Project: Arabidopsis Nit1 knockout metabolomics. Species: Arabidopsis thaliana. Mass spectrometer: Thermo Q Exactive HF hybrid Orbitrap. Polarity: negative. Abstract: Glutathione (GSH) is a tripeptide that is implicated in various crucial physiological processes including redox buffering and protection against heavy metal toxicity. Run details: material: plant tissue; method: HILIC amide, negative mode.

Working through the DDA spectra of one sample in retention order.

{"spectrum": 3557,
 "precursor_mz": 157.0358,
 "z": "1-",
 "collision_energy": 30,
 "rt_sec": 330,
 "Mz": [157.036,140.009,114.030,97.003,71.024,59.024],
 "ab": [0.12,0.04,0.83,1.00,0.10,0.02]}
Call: Neutral formula C4H6N4O3 ([M-H]-); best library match Allantoin, SMILES N1=C(O)C(NC(=N)O)N=C1O. Alternative with the same formula: allantonin (NC(=O)Nc1[nH]c(=O)[nH]c1O).
Fragment ions: 157.036: C4H5N4O3- (precursor) | 140.009: C4H2N3O3- (NH3 lost) | 114.030: C3H4N3O2- (HNCO lost) | 97.003: C3HN2O2- (CH4N2O lost) | 71.024: C2H3N2O- (C2H2N2O2 lost)

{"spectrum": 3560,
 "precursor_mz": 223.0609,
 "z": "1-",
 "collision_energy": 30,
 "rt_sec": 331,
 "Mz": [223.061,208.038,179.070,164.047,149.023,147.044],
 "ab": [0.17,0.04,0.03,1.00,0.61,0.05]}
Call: The ion is C11H11O5-. Likely class: Cinnamic acids and derivatives. (p = 1.00).
Fragment ions: 223.061: C11H11O5- (precursor) | 164.047: C9H8O3-• | 149.023: C8H5O3- (C3H6O2 lost) | 147.044: C9H7O2- (C2H4O3 lost)

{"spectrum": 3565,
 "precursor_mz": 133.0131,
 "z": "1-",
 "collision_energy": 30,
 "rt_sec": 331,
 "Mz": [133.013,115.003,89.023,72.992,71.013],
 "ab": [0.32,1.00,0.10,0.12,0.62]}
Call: The ion is C4H5O5-. (p = 0.92).
Fragment ions: 133.013: C4H5O5- (precursor) | 115.003: C4H3O4- (H2O lost) | 89.023: C3H5O3- (CO2 lost) | 72.992: C2HO3- (C2H4O2 lost) | 71.013: C3H3O2- (CH2O3 lost)

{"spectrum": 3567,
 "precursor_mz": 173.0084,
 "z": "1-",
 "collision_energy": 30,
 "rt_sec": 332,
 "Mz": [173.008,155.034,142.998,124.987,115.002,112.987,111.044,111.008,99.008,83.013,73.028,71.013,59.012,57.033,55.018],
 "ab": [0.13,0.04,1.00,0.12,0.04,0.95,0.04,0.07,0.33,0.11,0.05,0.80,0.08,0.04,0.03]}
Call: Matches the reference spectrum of Dehydroascorbic acid. Formula C6H6O6, ion [M-H]-, structure O=C1OC(C(O)CO)C(=O)C1=O. Compound class: Organoheterocyclic compounds / Lactones.
Fragment ions: 173.008: C6H5O6- (precursor) | 142.998: C5H3O5- (CH2O lost) | 115.002: C4H3O4- (C2H2O2 lost) | 112.987: C4HO4- (C2H4O2 lost) | 111.008: C5H3O3- (CH2O3 lost) | 99.008: C4H3O3- (C2H2O3 lost) | 83.013: C4H3O2- (C2H2O4 lost) | 73.028: C3H5O2- (C3O4 lost) | 71.013: C3H3O2- (C3H2O4 lost) | 59.012: C2H3O2- acetate or sugar cross-ring ion | 57.033: C3H5O- (C3O5 lost) | 55.018: C3H3O- (C3H2O5 lost)

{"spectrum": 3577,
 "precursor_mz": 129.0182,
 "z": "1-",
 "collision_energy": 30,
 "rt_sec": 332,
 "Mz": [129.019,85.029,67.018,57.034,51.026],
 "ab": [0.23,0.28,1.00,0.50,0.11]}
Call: The ion is C5H5O4-. (p = 1.00).
Fragment ions: 129.019: C5H5O4- (precursor) | 85.029: C4H5O2- (CO2 lost) | 67.018: C4H3O- (CH2O3 lost) | 57.034: C3H5O- (C2O3 lost)

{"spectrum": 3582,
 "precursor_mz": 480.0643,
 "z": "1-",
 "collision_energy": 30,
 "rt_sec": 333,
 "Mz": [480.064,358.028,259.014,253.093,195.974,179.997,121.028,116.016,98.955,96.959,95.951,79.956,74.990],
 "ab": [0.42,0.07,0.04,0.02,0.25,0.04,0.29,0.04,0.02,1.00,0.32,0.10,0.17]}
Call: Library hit: Glucomalcomiin; C17H23NO11S2; [M-H]-; O=C(OCCCC(=NOS(=O)(=O)O)SC1OC(CO)C(O)C(O)C1O)c1ccccc1. (Organooxygen compounds).
Fragment ions: 480.064: C17H22NO11S2- (precursor) | 121.028: C7H5O2- | 116.016: C4H6NOS- | 96.959: HO4S- hydrogen sulfate | 74.990: C2H3OS-

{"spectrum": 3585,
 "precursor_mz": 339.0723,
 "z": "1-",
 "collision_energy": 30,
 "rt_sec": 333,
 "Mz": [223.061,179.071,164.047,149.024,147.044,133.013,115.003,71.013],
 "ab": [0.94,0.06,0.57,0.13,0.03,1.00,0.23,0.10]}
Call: The ion is C15H15O9-. Likely class: Cinnamic acids and derivatives. (p = 1.00).
Fragment ions: 179.071: C10H11O3- (C5H4O6 lost) | 164.047: C9H8O3-• | 149.024: C8H5O3- (C7H10O6 lost) | 133.013: C4H5O5- | 115.003: C4H3O4- | 71.013: C3H3O2-

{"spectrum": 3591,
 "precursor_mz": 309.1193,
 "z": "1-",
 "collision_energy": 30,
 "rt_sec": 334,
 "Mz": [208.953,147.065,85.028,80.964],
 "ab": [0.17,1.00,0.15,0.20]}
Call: The ion is C12H21O9-. (p = 0.92).
Fragment ions: 147.065: C6H11O4- (C6H10O5 lost) | 85.028: C4H5O2-
